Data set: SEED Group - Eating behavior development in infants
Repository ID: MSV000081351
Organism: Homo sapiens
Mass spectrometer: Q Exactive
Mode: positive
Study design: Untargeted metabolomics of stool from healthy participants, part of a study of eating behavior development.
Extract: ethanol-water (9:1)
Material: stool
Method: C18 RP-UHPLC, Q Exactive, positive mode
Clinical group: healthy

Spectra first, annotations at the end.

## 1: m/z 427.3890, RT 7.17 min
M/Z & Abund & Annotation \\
57.0703 & 590 & C4H9+ \\
71.0858 & 508 & C5H11+ \\
81.0700 & 475 & C6H9+ \\
85.0284 & 284 &  \\
89.0596 & 331 &  \\
95.0854 & 555 & C7H11+ \\
109.1013 & 292 &  \\
255.2315 & 1237 & C16H31O2+ \\
324.3255 & 10000 & C21H42NO+ \\
325.3288 & 921 &  \\
## 2: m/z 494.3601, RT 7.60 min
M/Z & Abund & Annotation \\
84.0808 & 891 &  \\
121.1010 & 556 &  \\
155.0103 & 782 & C3H8O5P+ \\
269.2470 & 1970 &  \\
322.3465 & 10000 & C22H44N+ \\
323.3495 & 1219 &  \\
340.3575 & 4280 & C22H46NO+ \\
341.3611 & 588 &  \\
476.3494 & 1721 & C25H51NO5P+ (loss of H2O) \\
494.3615 & 1987 & precursor \\
## 3: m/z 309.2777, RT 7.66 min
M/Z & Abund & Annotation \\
67.0545 & 4087 &  \\
69.0701 & 7334 &  \\
81.0699 & 9028 & C6H9+ \\
83.0856 & 7148 & C6H11+ \\
95.0854 & 8555 & C7H11+ \\
97.1011 & 6831 & C7H13+ \\
109.1011 & 6421 & C8H13+ \\
133.1010 & 4048 &  \\
245.2260 & 10000 & C18H29+ (loss of C2H8O2) \\
263.2365 & 7354 & C18H31O+ (loss of C2H6O) \\
## 4: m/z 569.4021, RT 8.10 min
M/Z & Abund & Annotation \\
57.0703 & 243 & C4H9+ \\
87.0442 & 139 & C4H7O2+ \\
89.0597 & 462 &  \\
133.0858 & 289 &  \\
171.1379 & 978 & C10H19O2+ \\
199.1685 & 151 & C12H23O2+ \\
227.2005 & 1108 & C14H27O2+ \\
228.2040 & 194 &  \\
287.1469 & 145 & C12H24NaO6+ \\
569.4025 & 10000 & precursor \\
## 5: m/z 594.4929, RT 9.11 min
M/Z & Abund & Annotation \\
171.1378 & 1709 & C10H19O2+ \\
199.1691 & 2981 & C12H23O2+ \\
200.1724 & 1906 &  \\
227.2005 & 2764 & C14H27O2+ \\
228.2042 & 2180 &  \\
255.2314 & 1019 & C16H31O2+ \\
256.2352 & 1219 &  \\
311.2935 & 10000 & C20H39O2+ \\
312.2966 & 824 &  \\
339.3258 & 5576 &  \\

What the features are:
1 (427.3890): The ion is C25H51N2O3+.
Chance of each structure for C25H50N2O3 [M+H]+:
- carboxymethyl-dimethyl-[3-(octadecanoylamino)propyl]azanium, CCCCCCCCCCCCCCCCCC(=O)NCCC[N+](C)(C)CC(=O)[O-]: 0.19
- CC(C)CCCCCCCCCCCCCCC(=O)NCCC[N+](C)(C)CC(=O)[O-]: 0.04
- none of these: 0.77
2 (494.3601): Level 3: C25H52NO6P | [M+H]+ | LPE O-20:1 or isomer.
3 (309.2777): FA 18:2 ethyl ester, C20H36O2, [M+H]+ (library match). Double-bond position and branching are not determined.
4 (569.4021): C30H58NaO8+; most likely C30H58O8 as [M+Na]+. No structure assigned.
Chance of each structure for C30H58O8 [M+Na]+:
- CCCCCCCCCCCC(=O)OCCOCCOCCOCCOCCOC(=O)CCCCCCC: 0.25
- CCCCCCCCCCCC(=O)OCCOCCOCCOCCOCCOC(=O)C(CC)CCCC: 0.09
- CCCCCCCCC=CCCCCCCCC(=O)OCCOCCOCCOCCOCCOCCO: 0.05
- none of these: 0.61
5 (594.4929): C32H68NO8+; most likely C32H64O8 as [M+NH4]+. No structure assigned.
Chance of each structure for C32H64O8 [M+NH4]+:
- CCCCCCCCCCCCCCCCCC(=O)OCCOCCOCCOCCOCCOCCOCC: 0.17
- CCCCCCCCCCCCCCCCCCCC(=O)OCCOCCOCCOCCOCCOCCO (in silico): 0.05
- none of these: 0.78
